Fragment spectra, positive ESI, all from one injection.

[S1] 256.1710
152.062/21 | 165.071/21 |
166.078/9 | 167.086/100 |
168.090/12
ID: Composition C17H22NO+; not identified further. (p = 1.00). Retention 4.0 min.

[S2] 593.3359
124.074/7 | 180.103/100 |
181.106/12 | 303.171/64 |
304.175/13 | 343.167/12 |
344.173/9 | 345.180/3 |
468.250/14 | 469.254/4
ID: Ion C33H45N4O6+, likely [M+H]+ of C33H44N4O6; structure open. (p = 0.99). Retention 5.1 min.
Structure candidates for C33H44N4O6 [M+H]+, most likely first: 47% Urobilinogen, CCC1=C(C)C(Cc2[nH]c(Cc3[nH]c(CC4NC(=O)C(C)=C4CC)c(C)c3CCC(=O)O)c(CCC(=O)O)c2C)NC1=O; 14% CCC1=C(C)C(Cc2[nH]c(Cc3[nH]c(CC4NC(=O)C(CC)=C4C)c(C)c3CCC(=O)O)c(CCC(=O)O)c2C)NC1=O; 39% something else

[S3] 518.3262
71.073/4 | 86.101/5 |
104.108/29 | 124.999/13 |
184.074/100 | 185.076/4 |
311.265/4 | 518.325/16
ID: lysophosphatidylcholine; LPC 18:3; C26H48NO7P; [M+H]+. Retention 5.8 min.

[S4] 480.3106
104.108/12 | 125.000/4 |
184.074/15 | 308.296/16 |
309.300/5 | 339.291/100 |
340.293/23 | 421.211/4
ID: Composition C23H47NO7P+; not identified further. (p = 1.00). Retention 6.3 min.

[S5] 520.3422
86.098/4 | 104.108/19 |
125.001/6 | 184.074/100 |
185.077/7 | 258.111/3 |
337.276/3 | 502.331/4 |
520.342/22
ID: Lipid: LPC 18:2 (C26H50NO7P, [M+H]+). Double-bond position and branching are not determined. Retention 6.0 min.

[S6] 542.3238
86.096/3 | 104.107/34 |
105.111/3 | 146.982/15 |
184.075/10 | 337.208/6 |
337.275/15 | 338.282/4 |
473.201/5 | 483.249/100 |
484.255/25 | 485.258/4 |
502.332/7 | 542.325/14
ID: Ion C26H50NNaO7P+, likely [M+Na]+ of C26H50NO7P; structure open. Likely class: Glycerophospholipids. (p = 0.99). Retention 6.0 min.

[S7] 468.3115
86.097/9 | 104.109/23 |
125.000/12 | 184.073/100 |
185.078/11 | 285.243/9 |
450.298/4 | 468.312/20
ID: [M+H]+ of LPC 14:0, C22H46NO7P (rule-based lipid annotation). Retention 5.7 min.

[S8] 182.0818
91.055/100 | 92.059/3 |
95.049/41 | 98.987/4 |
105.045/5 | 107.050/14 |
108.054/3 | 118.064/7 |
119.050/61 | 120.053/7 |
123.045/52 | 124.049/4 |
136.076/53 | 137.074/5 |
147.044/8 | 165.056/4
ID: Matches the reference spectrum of Tyrosine. Formula C9H11NO3, ion [M+H]+, structure NC(Cc1ccc(O)cc1)C(=O)O. Retention 0.3 min.

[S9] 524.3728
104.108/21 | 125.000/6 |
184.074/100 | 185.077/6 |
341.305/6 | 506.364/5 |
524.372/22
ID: LPC 18:0, C26H54NO7P, [M+H]+; lysophosphatidylcholine by its class-specific fragments. Retention 6.7 min.

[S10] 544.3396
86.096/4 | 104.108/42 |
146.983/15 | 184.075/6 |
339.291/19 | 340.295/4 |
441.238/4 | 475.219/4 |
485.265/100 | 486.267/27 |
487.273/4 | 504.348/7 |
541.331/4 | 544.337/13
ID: Ion C26H52NNaO7P+, likely [M+Na]+ of C26H52NO7P; structure open. (p = 0.99). Retention 6.3 min.

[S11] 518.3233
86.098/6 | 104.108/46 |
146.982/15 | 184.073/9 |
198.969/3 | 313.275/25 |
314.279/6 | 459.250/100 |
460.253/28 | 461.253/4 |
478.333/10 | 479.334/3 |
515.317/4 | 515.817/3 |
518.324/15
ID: [M+Na]+ of LPC 16:0, C24H50NO7P. (p = 0.95). Retention 6.2 min.

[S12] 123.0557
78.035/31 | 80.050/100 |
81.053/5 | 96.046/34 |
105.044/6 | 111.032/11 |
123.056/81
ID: [M+H]+ of C6H6N2O: Nicotinamide, NC(=O)c1cccnc1. (p = 0.91). Retention 0.3 min.
Structure candidates for C6H6N2O [M+H]+, most likely first: 91% Nicotinamide, NC(=O)c1cccnc1; 9% something else

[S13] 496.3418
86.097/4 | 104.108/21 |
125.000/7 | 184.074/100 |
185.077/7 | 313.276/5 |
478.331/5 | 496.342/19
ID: [M+H]+ of LPC 16:0, C24H50NO7P (rule-based lipid annotation). Retention 6.2 min.

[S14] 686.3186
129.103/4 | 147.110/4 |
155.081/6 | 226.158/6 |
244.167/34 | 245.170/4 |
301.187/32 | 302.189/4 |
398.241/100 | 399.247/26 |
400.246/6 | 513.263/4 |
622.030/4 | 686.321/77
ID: Ion C29H48N7O10S+, likely [M+H]+ of C29H47N7O10S; structure open. (p = 0.94). Retention 2.2 min.
Structure candidates for C29H47N7O10S [M+H]+, most likely first: 21% CSCCC(NC(C)=O)C(=O)NC(CC(=O)O)C(=O)N1CCCC1C(=O)NCC(=O)N1CCCC1C(=O)NC(CCCCN)C(=O)O (in silico); 79% something else

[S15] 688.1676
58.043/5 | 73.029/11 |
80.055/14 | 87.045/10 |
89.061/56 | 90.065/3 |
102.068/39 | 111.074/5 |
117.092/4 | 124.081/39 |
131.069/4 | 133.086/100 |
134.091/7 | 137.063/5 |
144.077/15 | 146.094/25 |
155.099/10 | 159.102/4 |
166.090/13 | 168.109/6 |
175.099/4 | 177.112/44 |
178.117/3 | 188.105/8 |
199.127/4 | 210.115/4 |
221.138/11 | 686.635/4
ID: Ion C25H28F2N7O14+; neutral C25H27F2N7O14, RDBE 15; structure open. Retention 4.7 min.

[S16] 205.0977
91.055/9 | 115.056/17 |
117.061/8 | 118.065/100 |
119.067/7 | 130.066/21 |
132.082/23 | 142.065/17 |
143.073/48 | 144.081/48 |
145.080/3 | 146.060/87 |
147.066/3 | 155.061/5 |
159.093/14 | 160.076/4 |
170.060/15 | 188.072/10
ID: Putatively Tryptophan (C11H12N2O2, [M+H]+): NC(Cc1c[nH]c2ccccc12)C(=O)O A positional isomer or stereoisomer could give the same spectrum. Retention 0.8 min.

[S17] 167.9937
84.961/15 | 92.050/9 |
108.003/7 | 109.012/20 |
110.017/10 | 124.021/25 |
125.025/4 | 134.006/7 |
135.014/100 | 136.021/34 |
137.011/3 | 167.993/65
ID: [M+H]+, C7H5NS2, S=c1[nH]c2ccccc2s1, 2-Mercaptobenzothiazole [level 2] Stereochemistry is not determined. Retention 3.8 min.

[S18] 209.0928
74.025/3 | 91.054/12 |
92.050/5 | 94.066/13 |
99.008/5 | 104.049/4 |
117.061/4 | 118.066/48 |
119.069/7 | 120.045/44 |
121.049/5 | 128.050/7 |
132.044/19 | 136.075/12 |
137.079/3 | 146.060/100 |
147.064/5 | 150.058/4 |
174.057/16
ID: [M+H]+ of Kynurenine (C10H12N2O3); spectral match. Nc1ccccc1C(=O)CC(N)C(=O)O. Retention 0.5 min.

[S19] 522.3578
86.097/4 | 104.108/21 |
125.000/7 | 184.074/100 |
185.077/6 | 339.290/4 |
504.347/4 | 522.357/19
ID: Level 3: LPC 18:1 | C26H52NO7P | [M+H]+. Retention 6.3 min.

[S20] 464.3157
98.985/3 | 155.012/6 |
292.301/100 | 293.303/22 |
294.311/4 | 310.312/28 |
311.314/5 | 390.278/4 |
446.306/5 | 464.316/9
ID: Ion C23H47NO6P+, likely [M+H]+ of C23H46NO6P; structure open. (p = 0.99). Retention 6.4 min.
Structure candidates for C23H46NO6P [M+H]+, most likely first: 14% CCCCCC=CCC=CCCCCCCCCNCCOP(=O)(O)OCC(O)CO (in silico); 86% something else

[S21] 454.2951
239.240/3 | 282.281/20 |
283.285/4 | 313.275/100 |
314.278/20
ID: [M+H]+ of LPE 16:0, C21H44NO7P (rule-based lipid annotation). The spectrum gives chain length, not branching or attachment site. Retention 6.1 min.

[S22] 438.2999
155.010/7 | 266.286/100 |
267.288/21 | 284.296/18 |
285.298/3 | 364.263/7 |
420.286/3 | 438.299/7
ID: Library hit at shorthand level: LPE O-16:1 | C21H44NO6P | [M+H]+. Retention 6.3 min.

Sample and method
Species: Homo sapiens
MS platform: impact
Clinical group: inflammatory bowel disease
Material: intestinal biopsy
MassIVE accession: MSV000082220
